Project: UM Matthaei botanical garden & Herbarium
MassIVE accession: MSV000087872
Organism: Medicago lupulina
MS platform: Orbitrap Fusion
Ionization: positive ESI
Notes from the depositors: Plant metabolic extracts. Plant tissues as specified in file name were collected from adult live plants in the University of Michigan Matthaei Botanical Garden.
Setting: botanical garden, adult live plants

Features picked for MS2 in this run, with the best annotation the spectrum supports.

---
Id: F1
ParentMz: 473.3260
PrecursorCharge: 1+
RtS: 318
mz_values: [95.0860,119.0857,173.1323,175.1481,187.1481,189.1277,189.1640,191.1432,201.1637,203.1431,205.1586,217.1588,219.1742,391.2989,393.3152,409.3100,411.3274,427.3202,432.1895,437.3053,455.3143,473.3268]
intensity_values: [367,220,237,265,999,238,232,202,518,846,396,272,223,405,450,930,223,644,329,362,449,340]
The ion is C29H45O5+. Estimated probability 1.00.

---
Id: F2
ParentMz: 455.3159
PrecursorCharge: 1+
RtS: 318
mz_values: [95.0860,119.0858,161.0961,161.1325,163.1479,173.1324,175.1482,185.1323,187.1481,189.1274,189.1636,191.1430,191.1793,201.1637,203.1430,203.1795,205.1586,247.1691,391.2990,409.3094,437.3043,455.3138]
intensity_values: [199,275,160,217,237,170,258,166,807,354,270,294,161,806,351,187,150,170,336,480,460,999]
Fragment formulas: 437.3043 C29H41O3+, 409.3094 C28H41O2+, 201.1637 C15H21+, 187.1481 C14H19+. The ion is C29H43O4+. May be an in-source fragment. Estimated probability 1.00.

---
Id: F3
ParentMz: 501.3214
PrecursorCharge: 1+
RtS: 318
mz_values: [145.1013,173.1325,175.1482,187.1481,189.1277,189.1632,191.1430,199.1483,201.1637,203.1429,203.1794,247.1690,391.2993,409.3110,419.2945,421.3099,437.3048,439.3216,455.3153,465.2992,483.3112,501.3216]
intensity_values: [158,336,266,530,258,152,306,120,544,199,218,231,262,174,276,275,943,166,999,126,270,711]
The ion is C30H45O6+. Estimated probability 1.00.

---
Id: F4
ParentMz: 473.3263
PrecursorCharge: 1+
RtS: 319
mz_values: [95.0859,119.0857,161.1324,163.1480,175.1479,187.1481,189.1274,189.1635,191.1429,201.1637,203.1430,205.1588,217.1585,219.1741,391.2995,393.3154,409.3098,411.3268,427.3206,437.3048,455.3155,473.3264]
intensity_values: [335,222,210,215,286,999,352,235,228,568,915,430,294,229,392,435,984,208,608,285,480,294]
The ion is C29H45O5+. Estimated probability 1.00.

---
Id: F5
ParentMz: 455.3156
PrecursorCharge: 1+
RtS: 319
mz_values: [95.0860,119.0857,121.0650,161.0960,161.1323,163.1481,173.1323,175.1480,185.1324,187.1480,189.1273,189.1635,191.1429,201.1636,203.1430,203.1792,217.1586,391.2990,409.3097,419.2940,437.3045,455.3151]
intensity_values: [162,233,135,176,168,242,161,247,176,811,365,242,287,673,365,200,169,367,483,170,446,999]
The ion is C29H43O4+. Estimated probability 1.00.

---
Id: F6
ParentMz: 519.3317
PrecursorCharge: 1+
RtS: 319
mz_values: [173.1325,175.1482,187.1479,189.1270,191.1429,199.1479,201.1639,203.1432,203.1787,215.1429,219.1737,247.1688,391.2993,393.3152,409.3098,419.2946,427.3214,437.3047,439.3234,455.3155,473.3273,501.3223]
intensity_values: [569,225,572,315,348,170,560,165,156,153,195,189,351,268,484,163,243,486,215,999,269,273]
Main product ions: 455.3155 C29H43O4+, 187.1479 C14H19+, 173.1325 C13H17+. Level 3: C30H46O7 | [M+H]+ | Bartogenic Acid or isomer | CC1(C)CCC2(C(=O)O)CCC3(C)C(=CCC4C5(C)CC(O)C(O)C(C)(C(=O)O)C5CCC43C)C2C1O

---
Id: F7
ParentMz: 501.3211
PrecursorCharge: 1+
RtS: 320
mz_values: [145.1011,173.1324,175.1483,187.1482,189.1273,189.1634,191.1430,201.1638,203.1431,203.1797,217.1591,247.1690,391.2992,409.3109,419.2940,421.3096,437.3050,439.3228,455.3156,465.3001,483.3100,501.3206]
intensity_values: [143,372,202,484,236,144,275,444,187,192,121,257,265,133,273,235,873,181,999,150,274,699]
Fragment formulas: 455.3156 C29H43O4+, 437.3050 C29H41O3+, 201.1638 C15H21+, 191.1430 C13H19O+, 187.1482 C14H19+, 173.1324 C13H17+. The ion is C30H45O6+. Estimated probability 1.00.

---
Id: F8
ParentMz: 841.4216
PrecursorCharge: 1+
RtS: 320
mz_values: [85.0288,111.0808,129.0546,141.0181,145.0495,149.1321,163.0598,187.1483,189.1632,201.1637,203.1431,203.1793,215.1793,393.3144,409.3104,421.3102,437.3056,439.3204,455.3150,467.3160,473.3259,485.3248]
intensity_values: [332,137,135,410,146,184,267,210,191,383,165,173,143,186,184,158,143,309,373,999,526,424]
Ion C42H65O17+, likely [M+H]+ of C42H64O17; structure open. Estimated probability 0.93.
